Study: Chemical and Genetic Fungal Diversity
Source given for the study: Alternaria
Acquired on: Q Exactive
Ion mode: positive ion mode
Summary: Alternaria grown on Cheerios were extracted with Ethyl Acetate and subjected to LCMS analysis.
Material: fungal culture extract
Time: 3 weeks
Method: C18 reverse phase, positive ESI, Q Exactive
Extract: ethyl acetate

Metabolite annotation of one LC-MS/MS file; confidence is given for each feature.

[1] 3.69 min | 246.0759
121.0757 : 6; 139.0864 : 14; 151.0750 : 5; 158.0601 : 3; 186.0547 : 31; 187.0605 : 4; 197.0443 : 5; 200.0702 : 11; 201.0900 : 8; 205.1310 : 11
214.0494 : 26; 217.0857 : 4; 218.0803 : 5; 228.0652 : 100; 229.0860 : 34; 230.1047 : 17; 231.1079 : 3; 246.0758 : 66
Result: Ion formula C13H12NO4+; adduct and structure open. Confidence 0.92.
Peaks: m/z 246.0758 precursor | m/z 228.0652 C13H10NO3+ loss of H2O | m/z 218.0803 C12H12NO3+ loss of CO | m/z 214.0494 C12H8NO3+ loss of CH4O | m/z 200.0702 C12H10NO2+ loss of CH2O2 | m/z 186.0547 C11H8NO2+ loss of C2H4O2

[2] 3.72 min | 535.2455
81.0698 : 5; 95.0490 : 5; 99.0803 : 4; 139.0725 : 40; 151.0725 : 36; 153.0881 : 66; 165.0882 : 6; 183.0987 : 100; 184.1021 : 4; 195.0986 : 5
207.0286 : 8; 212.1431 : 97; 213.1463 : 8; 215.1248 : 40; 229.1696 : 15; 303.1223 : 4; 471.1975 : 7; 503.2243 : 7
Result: No annotation.

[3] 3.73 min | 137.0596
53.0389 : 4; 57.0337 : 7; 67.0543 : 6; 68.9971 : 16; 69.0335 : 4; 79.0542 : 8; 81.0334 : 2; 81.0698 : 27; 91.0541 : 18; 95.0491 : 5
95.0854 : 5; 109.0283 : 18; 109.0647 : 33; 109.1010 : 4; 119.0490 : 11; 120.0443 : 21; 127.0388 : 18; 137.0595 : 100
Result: Ion formula C8H9O2+; adduct and structure open. Confidence 1.00.
Peaks: m/z 137.0595 precursor | m/z 119.0490 C8H7O+ loss of H2O | m/z 109.0647 C7H9O+ loss of CO | m/z 109.0283 C6H5O2+ loss of C2H4 | m/z 95.0491 C6H7O+ loss of C2H2O | m/z 91.0541 C7H7+ loss of CH2O2 | m/z 81.0698 C6H9+ loss of C2O2 | m/z 81.0334 C5H5O+ loss of C3H4O | m/z 79.0542 C6H7+ loss of C2H2O2 | m/z 69.0335 C4H5O+ loss of C4H4O | m/z 68.9971 C3HO2+ loss of C5H8 | m/z 67.0543 C5H7+ loss of C3H2O2 | m/z 57.0337 C3H5O+ loss of C5H4O | m/z 53.0389 C4H5+ loss of C4H4O2

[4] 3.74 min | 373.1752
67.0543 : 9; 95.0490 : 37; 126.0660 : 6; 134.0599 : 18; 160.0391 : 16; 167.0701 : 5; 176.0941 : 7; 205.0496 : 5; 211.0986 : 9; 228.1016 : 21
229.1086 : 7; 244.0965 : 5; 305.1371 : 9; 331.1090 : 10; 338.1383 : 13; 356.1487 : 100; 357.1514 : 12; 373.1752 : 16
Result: Ion formula C20H25N2O5+; adduct and structure open. Confidence 1.00.
Peaks: m/z 373.1752 precursor | m/z 356.1487 C20H22NO5+ loss of NH3 | m/z 338.1383 C20H20NO4+ loss of H2O + NH3 | m/z 305.1371 C17H21O5+ loss of C3H4N2 | m/z 244.0965 C14H14NO3+ | m/z 228.1016 C14H14NO2+ | m/z 205.0496 C11H9O4+ | m/z 167.0701 C9H11O3+ | m/z 160.0391 C9H6NO2+ | m/z 134.0599 C8H8NO+ | m/z 95.0490 C6H7O+ | m/z 67.0543 C5H7+

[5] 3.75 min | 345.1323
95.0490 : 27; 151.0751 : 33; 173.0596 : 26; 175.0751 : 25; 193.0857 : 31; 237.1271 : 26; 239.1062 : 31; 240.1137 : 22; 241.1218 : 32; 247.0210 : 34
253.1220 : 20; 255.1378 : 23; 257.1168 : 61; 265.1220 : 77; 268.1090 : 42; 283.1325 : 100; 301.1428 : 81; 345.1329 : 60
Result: Ion formula C19H21O6+; adduct and structure open. Confidence 1.00.
Peaks: m/z 345.1329 precursor | m/z 301.1428 C18H21O4+ loss of CO2 | m/z 283.1325 C18H19O3+ loss of CH2O3 | m/z 268.1090 C17H16O3+• | m/z 265.1220 C18H17O2+ loss of CH4O4 | m/z 257.1168 C16H17O3+ loss of C3H4O3 | m/z 255.1378 C17H19O2+ loss of C2H2O4 | m/z 253.1220 C17H17O2+ loss of C2H4O4 | m/z 241.1218 C16H17O2+ | m/z 240.1137 C16H16O2+• | m/z 239.1062 C16H15O2+ | m/z 237.1271 C17H17O+ | m/z 193.0857 C11H13O3+ | m/z 175.0751 C11H11O2+ | m/z 173.0596 C11H9O2+ | m/z 151.0751 C9H11O2+ | m/z 95.0490 C6H7O+

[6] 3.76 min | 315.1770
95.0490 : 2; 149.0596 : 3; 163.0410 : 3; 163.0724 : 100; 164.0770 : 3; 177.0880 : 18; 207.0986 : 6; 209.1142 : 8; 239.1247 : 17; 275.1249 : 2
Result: Ion formula C12H23N6O4+; adduct and structure open. This ion alone may not settle the call. Confidence 0.95.
Peaks: m/z 239.1247 C9H15N6O2+ loss of C3H8O2 | m/z 209.1142 C8H13N6O+ | m/z 163.0724 C6H7N6+

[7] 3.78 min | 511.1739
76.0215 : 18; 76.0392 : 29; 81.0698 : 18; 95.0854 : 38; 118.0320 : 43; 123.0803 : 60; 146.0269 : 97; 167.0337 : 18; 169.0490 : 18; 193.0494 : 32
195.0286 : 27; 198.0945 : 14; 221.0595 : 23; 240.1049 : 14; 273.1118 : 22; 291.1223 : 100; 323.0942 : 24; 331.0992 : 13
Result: Likely formula C23H30N2O9S ([M+H]+, ion C23H31N2O9S+). Confidence 0.93.
Ranked candidates for C23H30N2O9S [M+H]+: 22% CC(=O)NC(CSC1CCCC(C)OC(=O)Cc2cc(O)cc(O)c2C(=O)C1)C(=O)NCC(=O)O (in silico) | 78% none of these
Peaks: m/z 331.0992 C18H19O4S+ | m/z 323.0942 C16H19O5S+ | m/z 291.1223 C16H19O5+ | m/z 240.1049 C12H18NO2S+ | m/z 198.0945 C10H16NOS+ | m/z 195.0286 C9H7O5+ | m/z 193.0494 C10H9O4+ | m/z 169.0490 C8H9O4+ | m/z 167.0337 C8H7O4+ | m/z 146.0269 C5H8NO2S+ | m/z 123.0803 C8H11O+ | m/z 118.0320 C4H8NOS+ | m/z 95.0854 C7H11+ | m/z 81.0698 C6H9+ | m/z 76.0392 C2H6NO2+ | m/z 76.0215 C2H6NS+

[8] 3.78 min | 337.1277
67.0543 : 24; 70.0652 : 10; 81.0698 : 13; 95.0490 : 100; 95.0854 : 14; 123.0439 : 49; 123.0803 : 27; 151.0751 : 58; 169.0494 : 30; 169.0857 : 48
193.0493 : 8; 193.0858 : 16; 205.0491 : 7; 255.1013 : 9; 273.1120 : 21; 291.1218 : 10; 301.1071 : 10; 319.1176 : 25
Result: Likely formula C17H20O7 ([M+H]+, ion C17H21O7+). Confidence 0.93.
Peaks: m/z 319.1176 C17H19O6+ loss of H2O | m/z 301.1071 C17H17O5+ loss of 2 H2O | m/z 291.1218 C16H19O5+ loss of CH2O2 | m/z 273.1120 C16H17O4+ loss of CH2O2 + H2O | m/z 255.1013 C16H15O3+ loss of CH6O4 | m/z 205.0491 C11H9O4+ | m/z 193.0858 C11H13O3+ | m/z 193.0493 C10H9O4+ | m/z 169.0857 C9H13O3+ | m/z 169.0494 C8H9O4+ | m/z 151.0751 C9H11O2+ | m/z 123.0803 C8H11O+ | m/z 123.0439 C7H7O2+ | m/z 95.0854 C7H11+ | m/z 95.0490 C6H7O+ | m/z 81.0698 C6H9+ | m/z 67.0543 C5H7+

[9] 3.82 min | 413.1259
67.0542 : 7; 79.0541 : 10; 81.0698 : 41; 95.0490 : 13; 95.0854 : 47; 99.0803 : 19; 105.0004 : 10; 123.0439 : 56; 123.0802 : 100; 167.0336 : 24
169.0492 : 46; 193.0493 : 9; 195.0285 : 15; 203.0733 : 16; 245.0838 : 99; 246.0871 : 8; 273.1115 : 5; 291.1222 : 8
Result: Likely formula C19H24O8S ([M+H]+, ion C19H25O8S+). Likely class: Macrolides and analogues. Confidence 1.00.
Ranked candidates for C19H24O8S [M+H]+: 24% Sumalarin C, CC1CCCC(SCC(O)C(=O)O)CC(=O)c2c(O)cc(O)cc2CC(=O)O1 | 76% none of these
Peaks: m/z 291.1222 C16H19O5+ | m/z 273.1115 C16H17O4+ | m/z 245.0838 C11H17O4S+ | m/z 203.0733 C9H15O3S+ | m/z 195.0285 C9H7O5+ | m/z 193.0493 C10H9O4+ | m/z 169.0492 C8H9O4+ | m/z 167.0336 C8H7O4+ | m/z 123.0802 C8H11O+ | m/z 123.0439 C7H7O2+ | m/z 105.0004 C3H5O2S+ | m/z 99.0803 C6H11O+ | m/z 95.0854 C7H11+ | m/z 95.0490 C6H7O+ | m/z 81.0698 C6H9+ | m/z 79.0541 C6H7+ | m/z 67.0542 C5H7+

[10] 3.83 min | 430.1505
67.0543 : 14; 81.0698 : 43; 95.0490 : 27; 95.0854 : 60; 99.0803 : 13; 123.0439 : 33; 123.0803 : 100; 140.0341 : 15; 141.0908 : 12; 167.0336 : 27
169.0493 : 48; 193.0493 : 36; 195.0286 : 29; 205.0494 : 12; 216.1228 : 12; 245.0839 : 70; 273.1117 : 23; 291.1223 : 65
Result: Likely formula C19H24O8S ([M+NH4]+, ion C19H28NO8S+). Likely class: Macrolides and analogues. Confidence 0.98.
Ranked candidates for C19H24O8S [M+NH4]+: 30% Sumalarin C, CC1CCCC(SCC(O)C(=O)O)CC(=O)c2c(O)cc(O)cc2CC(=O)O1 | 70% none of these
Peaks: m/z 291.1223 C16H19O5+ | m/z 273.1117 C16H17O4+ | m/z 245.0839 C11H17O4S+ | m/z 216.1228 C10H18NO4+ | m/z 205.0494 C11H9O4+ | m/z 195.0286 C9H7O5+ | m/z 193.0493 C10H9O4+ | m/z 169.0493 C8H9O4+ | m/z 167.0336 C8H7O4+ | m/z 141.0908 C8H13O2+ | m/z 123.0803 C8H11O+ | m/z 123.0439 C7H7O2+ | m/z 99.0803 C6H11O+ | m/z 95.0854 C7H11+ | m/z 95.0490 C6H7O+ | m/z 81.0698 C6H9+ | m/z 67.0543 C5H7+

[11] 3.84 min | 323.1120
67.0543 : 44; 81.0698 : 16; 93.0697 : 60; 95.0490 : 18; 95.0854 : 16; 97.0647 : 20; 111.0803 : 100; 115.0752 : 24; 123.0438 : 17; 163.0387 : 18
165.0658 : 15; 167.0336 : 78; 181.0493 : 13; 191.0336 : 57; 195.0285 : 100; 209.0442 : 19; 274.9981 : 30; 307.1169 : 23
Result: Ion formula C16H19O7+; adduct and structure open. Confidence 1.00.
Peaks: m/z 209.0442 C10H9O5+ | m/z 195.0285 C9H7O5+ | m/z 191.0336 C10H7O4+ | m/z 181.0493 C9H9O4+ | m/z 167.0336 C8H7O4+ | m/z 163.0387 C9H7O3+ | m/z 123.0438 C7H7O2+ | m/z 115.0752 C6H11O2+ | m/z 111.0803 C7H11O+ | m/z 97.0647 C6H9O+ | m/z 95.0854 C7H11+ | m/z 95.0490 C6H7O+ | m/z 93.0697 C7H9+ | m/z 81.0698 C6H9+ | m/z 67.0543 C5H7+

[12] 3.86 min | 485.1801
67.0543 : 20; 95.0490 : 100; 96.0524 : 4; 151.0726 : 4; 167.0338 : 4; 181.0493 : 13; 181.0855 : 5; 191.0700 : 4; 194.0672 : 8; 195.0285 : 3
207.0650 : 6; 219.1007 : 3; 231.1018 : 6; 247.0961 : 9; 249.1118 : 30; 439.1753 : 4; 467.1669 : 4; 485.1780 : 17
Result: Ion formula C26H29O9+; adduct and structure open. Confidence 1.00.
Peaks: m/z 485.1780 precursor | m/z 439.1753 C25H27O7+ loss of CH2O2 | m/z 249.1118 C14H17O4+ | m/z 247.0961 C14H15O4+ | m/z 231.1018 C14H15O3+ | m/z 207.0650 C11H11O4+ | m/z 181.0855 C10H13O3+ | m/z 181.0493 C9H9O4+ | m/z 167.0338 C8H7O4+ | m/z 95.0490 C6H7O+ | m/z 67.0543 C5H7+

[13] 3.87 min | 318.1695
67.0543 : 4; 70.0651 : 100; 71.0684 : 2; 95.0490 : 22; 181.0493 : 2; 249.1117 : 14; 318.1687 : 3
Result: Ion formula C18H24NO4+; adduct and structure open. Confidence 0.99.
Peaks: m/z 318.1687 precursor | m/z 249.1117 C14H17O4+ loss of C4H7N | m/z 95.0490 C6H7O+ | m/z 70.0651 C4H8N+

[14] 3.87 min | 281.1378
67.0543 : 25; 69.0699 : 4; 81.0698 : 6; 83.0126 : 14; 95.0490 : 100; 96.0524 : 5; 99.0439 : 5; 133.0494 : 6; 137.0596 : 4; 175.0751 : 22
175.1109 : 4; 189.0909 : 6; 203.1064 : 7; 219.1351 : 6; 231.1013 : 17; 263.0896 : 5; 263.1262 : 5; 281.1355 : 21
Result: Likely formula C15H20O5 ([M+H]+, ion C15H21O5+). Confidence 0.98.
Peaks: m/z 281.1355 precursor | m/z 231.1013 C14H15O3+ loss of CH6O2 | m/z 203.1064 C13H15O2+ loss of C2H6O3 | m/z 189.0909 C12H13O2+ loss of C3H8O3 | m/z 175.1109 C12H15O+ | m/z 175.0751 C11H11O2+ | m/z 137.0596 C8H9O2+ | m/z 133.0494 C5H9O4+ | m/z 99.0439 C5H7O2+ | m/z 95.0490 C6H7O+ | m/z 83.0126 C4H3O2+ | m/z 81.0698 C6H9+ | m/z 67.0543 C5H7+

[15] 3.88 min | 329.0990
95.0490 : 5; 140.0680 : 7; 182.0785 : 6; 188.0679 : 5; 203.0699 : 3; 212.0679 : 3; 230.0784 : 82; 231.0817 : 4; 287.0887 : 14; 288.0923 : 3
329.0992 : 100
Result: Likely formula C16H18O6 ([M+Na]+, ion C16H18NaO6+). Confidence 0.94.
Peaks: m/z 329.0992 precursor | m/z 287.0887 C14H16NaO5+ loss of C2H2O | m/z 230.0784 C10H14O6+• | m/z 95.0490 C6H7O+

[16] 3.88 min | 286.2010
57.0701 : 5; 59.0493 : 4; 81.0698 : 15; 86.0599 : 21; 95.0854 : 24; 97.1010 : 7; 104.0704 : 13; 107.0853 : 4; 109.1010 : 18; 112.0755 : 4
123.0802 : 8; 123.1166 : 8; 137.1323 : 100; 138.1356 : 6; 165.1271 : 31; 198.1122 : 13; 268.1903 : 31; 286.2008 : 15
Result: Ion formula C15H28NO4+; adduct and structure open. Confidence 1.00.
Peaks: m/z 286.2008 precursor | m/z 268.1903 C15H26NO3+ loss of H2O | m/z 198.1122 C10H16NO3+ loss of C5H12O | m/z 165.1271 C11H17O+ | m/z 137.1323 C10H17+ | m/z 123.1166 C9H15+ | m/z 123.0802 C8H11O+ | m/z 109.1010 C8H13+ | m/z 107.0853 C8H11+ | m/z 104.0704 C4H10NO2+ | m/z 97.1010 C7H13+ | m/z 95.0854 C7H11+ | m/z 86.0599 C4H8NO+ | m/z 81.0698 C6H9+ | m/z 59.0493 C3H7O+ | m/z 57.0701 C4H9+

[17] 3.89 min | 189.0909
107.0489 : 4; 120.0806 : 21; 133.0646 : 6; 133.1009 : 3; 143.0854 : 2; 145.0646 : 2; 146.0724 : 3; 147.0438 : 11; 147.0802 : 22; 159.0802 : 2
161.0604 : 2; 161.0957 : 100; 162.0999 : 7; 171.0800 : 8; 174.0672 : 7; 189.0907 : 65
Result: Formula only (level 4): ion C12H13O2+; adduct uncertain.
Peaks: m/z 189.0907 precursor | m/z 171.0800 C12H11O+ loss of H2O | m/z 161.0957 C11H13O+ loss of CO | m/z 147.0802 C10H11O+ loss of C2H2O | m/z 147.0438 C9H7O2+ loss of C3H6 | m/z 133.0646 C9H9O+ loss of C3H4O

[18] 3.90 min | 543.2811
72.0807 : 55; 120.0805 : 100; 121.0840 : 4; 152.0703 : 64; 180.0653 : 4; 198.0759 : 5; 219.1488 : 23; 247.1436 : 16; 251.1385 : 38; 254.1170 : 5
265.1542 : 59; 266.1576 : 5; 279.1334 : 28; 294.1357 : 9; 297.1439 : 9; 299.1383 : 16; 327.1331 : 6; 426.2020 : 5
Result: Likely formula C28H38N4O7 ([M+H]+, ion C28H39N4O7+). Likely class: Polypeptides. Confidence 0.95.
Peaks: m/z 426.2020 C23H28N3O5+ | m/z 327.1331 C18H19N2O4+ | m/z 299.1383 C17H19N2O3+ | m/z 297.1439 C14H21N2O5+ | m/z 279.1334 C14H19N2O4+ | m/z 265.1542 C14H21N2O3+ | m/z 254.1170 C16H16NO2+ | m/z 251.1385 C13H19N2O3+ | m/z 247.1436 C14H19N2O2+ | m/z 219.1488 C13H19N2O+ | m/z 198.0759 C9H12NO4+ | m/z 152.0703 C8H10NO2+ | m/z 120.0805 C8H10N+ | m/z 72.0807 C4H10N+

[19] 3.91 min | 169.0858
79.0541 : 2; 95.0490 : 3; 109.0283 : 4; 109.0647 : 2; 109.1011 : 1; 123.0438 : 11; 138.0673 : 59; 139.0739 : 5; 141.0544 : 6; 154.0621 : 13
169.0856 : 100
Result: Likely formula C9H12O3 ([M+H]+, ion C9H13O3+). Likely class: Benzene and substituted derivatives. Confidence 0.98.
Ranked candidates for C9H12O3 [M+H]+: 42% 1,2,4-Trimethoxybenzene, COc1ccc(OC)c(OC)c1 | 8% 1,2,3-trimethoxybenzene, COc1cccc(OC)c1OC | 50% none of these
Peaks: m/z 169.0856 precursor | m/z 154.0621 C8H10O3+• | m/z 141.0544 C7H9O3+ loss of C2H4 | m/z 138.0673 C8H10O2+• | m/z 123.0438 C7H7O2+ loss of C2H6O | m/z 109.0283 C6H5O2+ loss of C3H8O | m/z 95.0490 C6H7O+ loss of C3H6O2

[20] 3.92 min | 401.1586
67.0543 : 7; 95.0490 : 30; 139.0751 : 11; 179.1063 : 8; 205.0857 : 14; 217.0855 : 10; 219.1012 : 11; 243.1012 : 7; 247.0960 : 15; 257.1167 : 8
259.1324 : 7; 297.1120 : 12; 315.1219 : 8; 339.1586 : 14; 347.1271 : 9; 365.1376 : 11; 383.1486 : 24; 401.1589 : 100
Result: Ion formula C22H25O7+; adduct and structure open. Confidence 0.98.
Peaks: m/z 401.1589 precursor | m/z 383.1486 C22H23O6+ loss of H2O | m/z 365.1376 C22H21O5+ loss of 2 H2O | m/z 347.1271 C22H19O4+ loss of 3 H2O | m/z 339.1586 C21H23O4+ loss of CH2O3 | m/z 315.1219 C18H19O5+ loss of C4H6O2 | m/z 297.1120 C18H17O4+ | m/z 259.1324 C16H19O3+ | m/z 257.1167 C16H17O3+ | m/z 247.0960 C14H15O4+ | m/z 243.1012 C15H15O3+ | m/z 219.1012 C13H15O3+ | m/z 217.0855 C13H13O3+ | m/z 205.0857 C12H13O3+ | m/z 179.1063 C11H15O2+ | m/z 139.0751 C8H11O2+ | m/z 95.0490 C6H7O+ | m/z 67.0543 C5H7+

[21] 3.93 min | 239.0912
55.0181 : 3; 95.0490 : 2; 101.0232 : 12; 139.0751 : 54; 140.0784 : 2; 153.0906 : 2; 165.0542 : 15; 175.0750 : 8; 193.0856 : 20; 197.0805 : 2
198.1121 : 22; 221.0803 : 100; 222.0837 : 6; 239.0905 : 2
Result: Likely formula C12H14O5 ([M+H]+, ion C12H15O5+). Confidence 0.98.
Ranked candidates for C12H14O5 [M+H]+: 20% 3-methyltrichosorbicillin H, Cc1cc(C(=O)CCC(=O)O)c(O)c(C)c1O | 5% 4-(2-hydroxy-4-methoxy-6-methylphenyl)-4-oxobutanoic acid, COc1cc(C)c(C(=O)CCC(=O)O)c(O)c1 | 3% 4-(2-ethyl-4,6-dihydroxyphenyl)-4-oxobutanoic acid, CCc1cc(O)cc(O)c1C(=O)CCC(=O)O | 72% none of these
Peaks: m/z 239.0905 precursor | m/z 221.0803 C12H13O4+ loss of H2O | m/z 193.0856 C11H13O3+ loss of CH2O2 | m/z 175.0750 C11H11O2+ loss of CH2O2 + H2O | m/z 165.0542 C9H9O3+ loss of C3H6O2 | m/z 139.0751 C8H11O2+ | m/z 101.0232 C4H5O3+

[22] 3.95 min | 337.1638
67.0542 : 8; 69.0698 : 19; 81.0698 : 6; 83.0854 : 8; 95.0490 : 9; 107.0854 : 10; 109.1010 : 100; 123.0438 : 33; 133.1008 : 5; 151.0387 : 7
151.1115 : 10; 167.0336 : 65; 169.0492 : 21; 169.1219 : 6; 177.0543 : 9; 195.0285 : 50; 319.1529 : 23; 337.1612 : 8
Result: Likely formula C18H24O6 ([M+H]+, ion C18H25O6+). Confidence 0.98.
Peaks: m/z 337.1612 precursor | m/z 319.1529 C18H23O5+ loss of H2O | m/z 195.0285 C9H7O5+ | m/z 177.0543 C10H9O3+ | m/z 169.1219 C10H17O2+ | m/z 169.0492 C8H9O4+ | m/z 167.0336 C8H7O4+ | m/z 151.1115 C10H15O+ | m/z 151.0387 C8H7O3+ | m/z 133.1008 C10H13+ | m/z 123.0438 C7H7O2+ | m/z 109.1010 C8H13+ | m/z 107.0854 C8H11+ | m/z 95.0490 C6H7O+ | m/z 83.0854 C6H11+ | m/z 81.0698 C6H9+ | m/z 69.0698 C5H9+ | m/z 67.0542 C5H7+

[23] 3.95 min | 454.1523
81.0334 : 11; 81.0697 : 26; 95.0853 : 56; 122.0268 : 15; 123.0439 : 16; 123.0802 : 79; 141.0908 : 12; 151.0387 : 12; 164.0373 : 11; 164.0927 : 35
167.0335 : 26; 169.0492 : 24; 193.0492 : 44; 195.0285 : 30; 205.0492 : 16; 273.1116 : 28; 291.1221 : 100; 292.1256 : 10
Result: Likely formula C21H27NO8S ([M+H]+, ion C21H28NO8S+). Likely class: Carboxylic acids and derivatives. Confidence 0.96.
Ranked candidates for C21H27NO8S [M+H]+: 20% CC(=O)NC(CSC1CCCC(C)OC(=O)Cc2cc(O)cc(O)c2C(=O)C1)C(=O)O (in silico) | 80% none of these
Peaks: m/z 291.1221 C16H19O5+ | m/z 273.1116 C16H17O4+ | m/z 205.0492 C11H9O4+ | m/z 195.0285 C9H7O5+ | m/z 193.0492 C10H9O4+ | m/z 169.0492 C8H9O4+ | m/z 167.0335 C8H7O4+ | m/z 164.0373 C5H10NO3S+ | m/z 151.0387 C8H7O3+ | m/z 141.0908 C8H13O2+ | m/z 123.0802 C8H11O+ | m/z 123.0439 C7H7O2+ | m/z 122.0268 C3H8NO2S+ | m/z 95.0853 C7H11+ | m/z 81.0697 C6H9+ | m/z 81.0334 C5H5O+

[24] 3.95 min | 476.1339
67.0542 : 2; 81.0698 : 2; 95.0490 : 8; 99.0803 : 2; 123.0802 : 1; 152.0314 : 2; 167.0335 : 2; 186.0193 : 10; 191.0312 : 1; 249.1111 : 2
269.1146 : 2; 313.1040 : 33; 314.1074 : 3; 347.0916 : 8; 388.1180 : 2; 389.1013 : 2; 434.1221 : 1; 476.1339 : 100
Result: Likely formula C21H27NO8S ([M+Na]+, ion C21H27NNaO8S+). Likely class: Carboxylic acids and derivatives. Confidence 0.96.
Ranked candidates for C21H27NO8S [M+Na]+: 16% CC(=O)NC(CSC1CCCC(C)OC(=O)Cc2cc(O)cc(O)c2C(=O)C1)C(=O)O (in silico) | 84% none of these
Peaks: m/z 476.1339 precursor | m/z 389.1013 C18H22NaO6S+ loss of C3H5NO2 | m/z 388.1180 C18H23NNaO5S+ loss of C3H4O3 | m/z 347.0916 C16H20NaO5S+ | m/z 313.1040 C16H18NaO5+ | m/z 269.1146 C15H18NaO3+ | m/z 249.1111 C14H17O4+ | m/z 186.0193 C5H9NNaO3S+ | m/z 167.0335 C8H7O4+ | m/z 152.0314 C5H7NNaO3+ | m/z 99.0803 C6H11O+ | m/z 95.0490 C6H7O+ | m/z 81.0698 C6H9+ | m/z 67.0542 C5H7+

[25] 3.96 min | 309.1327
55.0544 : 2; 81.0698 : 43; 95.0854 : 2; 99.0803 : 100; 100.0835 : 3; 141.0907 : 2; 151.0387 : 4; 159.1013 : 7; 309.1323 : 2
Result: Likely formula C16H20O6 ([M+H]+, ion C16H21O6+). Confidence 0.91.
Ranked candidates for C16H20O6 [M+H]+: 16% Curvulone C, CC1CCCC(CC(=O)c2c(O)cc(O)cc2CC(=O)O)O1 | 11% 11-Hydroxycurvularin, CC1CCCC(O)CC(=O)c2c(O)cc(O)cc2CC(=O)O1 | 5% CC1CCCC(CC(O)C2OC(=O)c3c(O)cc(O)cc32)O1 | 68% none of these
Peaks: m/z 309.1323 precursor | m/z 159.1013 C8H15O3+ | m/z 99.0803 C6H11O+ | m/z 81.0698 C6H9+

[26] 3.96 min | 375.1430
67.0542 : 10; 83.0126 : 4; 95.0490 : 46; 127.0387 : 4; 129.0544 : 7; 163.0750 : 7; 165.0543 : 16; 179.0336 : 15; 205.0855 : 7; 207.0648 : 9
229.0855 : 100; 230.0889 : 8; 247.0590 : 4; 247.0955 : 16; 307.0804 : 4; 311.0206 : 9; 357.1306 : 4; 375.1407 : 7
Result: Ion formula C20H23O7+; adduct and structure open. Confidence 0.99.
Peaks: m/z 375.1407 precursor | m/z 307.0804 C15H15O7+ loss of C5H8 | m/z 247.0955 C14H15O4+ | m/z 229.0855 C14H13O3+ | m/z 207.0648 C11H11O4+ | m/z 205.0855 C12H13O3+ | m/z 179.0336 C9H7O4+ | m/z 165.0543 C9H9O3+ | m/z 163.0750 C10H11O2+ | m/z 129.0544 C6H9O3+ | m/z 95.0490 C6H7O+ | m/z 67.0542 C5H7+

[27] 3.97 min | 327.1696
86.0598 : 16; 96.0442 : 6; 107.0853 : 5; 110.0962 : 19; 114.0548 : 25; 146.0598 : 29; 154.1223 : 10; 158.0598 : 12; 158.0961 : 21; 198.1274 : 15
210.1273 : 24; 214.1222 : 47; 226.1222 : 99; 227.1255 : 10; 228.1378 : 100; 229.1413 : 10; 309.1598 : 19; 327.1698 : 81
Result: Likely formula C19H22N2O3 ([M+H]+, ion C19H23N2O3+). Confidence 0.92.
Peaks: m/z 327.1698 precursor | m/z 309.1598 C19H21N2O2+ loss of H2O | m/z 228.1378 C15H18NO+ loss of C4H5NO2 | m/z 226.1222 C15H16NO+ | m/z 214.1222 C14H16NO+ | m/z 210.1273 C15H16N+ | m/z 198.1274 C14H16N+ | m/z 158.0961 C11H12N+ | m/z 158.0598 C10H8NO+ | m/z 154.1223 C9H16NO+ | m/z 146.0598 C9H8NO+ | m/z 114.0548 C5H8NO2+ | m/z 110.0962 C7H12N+ | m/z 107.0853 C8H11+ | m/z 96.0442 C5H6NO+ | m/z 86.0598 C4H8NO+

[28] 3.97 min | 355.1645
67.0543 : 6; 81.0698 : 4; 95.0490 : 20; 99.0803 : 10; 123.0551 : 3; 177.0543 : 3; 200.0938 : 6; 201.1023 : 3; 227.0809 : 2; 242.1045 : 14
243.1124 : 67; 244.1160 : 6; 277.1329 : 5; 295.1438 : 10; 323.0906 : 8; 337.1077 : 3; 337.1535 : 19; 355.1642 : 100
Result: Ion formula C20H23N2O4+; adduct and structure open. Confidence 0.99.
Peaks: m/z 355.1642 precursor | m/z 337.1535 C20H21N2O3+ loss of H2O | m/z 295.1438 C18H19N2O2+ loss of C2H4O2 | m/z 277.1329 C18H17N2O+ loss of C2H6O3 | m/z 243.1124 C14H15N2O2+ | m/z 242.1045 C14H14N2O2+• | m/z 201.1023 C12H13N2O+ | m/z 123.0551 C6H7N2O+ | m/z 99.0803 C6H11O+ | m/z 95.0490 C6H7O+ | m/z 81.0698 C6H9+ | m/z 67.0543 C5H7+

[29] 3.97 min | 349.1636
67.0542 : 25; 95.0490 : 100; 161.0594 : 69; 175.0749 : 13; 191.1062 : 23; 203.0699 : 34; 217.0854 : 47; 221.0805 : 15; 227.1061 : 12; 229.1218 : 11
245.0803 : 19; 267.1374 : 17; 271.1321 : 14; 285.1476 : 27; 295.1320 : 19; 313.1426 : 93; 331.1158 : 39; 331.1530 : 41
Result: Likely formula C19H24O6 ([M+H]+, ion C19H25O6+). Confidence 0.95.
Peaks: m/z 331.1530 C19H23O5+ loss of H2O | m/z 313.1426 C19H21O4+ loss of 2 H2O | m/z 295.1320 C19H19O3+ loss of 3 H2O | m/z 285.1476 C18H21O3+ loss of CH2O2 + H2O | m/z 271.1321 C17H19O3+ loss of C2H6O3 | m/z 267.1374 C18H19O2+ loss of CH6O4 | m/z 245.0803 C14H13O4+ | m/z 229.1218 C15H17O2+ | m/z 227.1061 C15H15O2+ | m/z 221.0805 C12H13O4+ | m/z 217.0854 C13H13O3+ | m/z 203.0699 C12H11O3+ | m/z 191.1062 C12H15O2+ | m/z 175.0749 C11H11O2+ | m/z 161.0594 C10H9O2+ | m/z 95.0490 C6H7O+ | m/z 67.0542 C5H7+
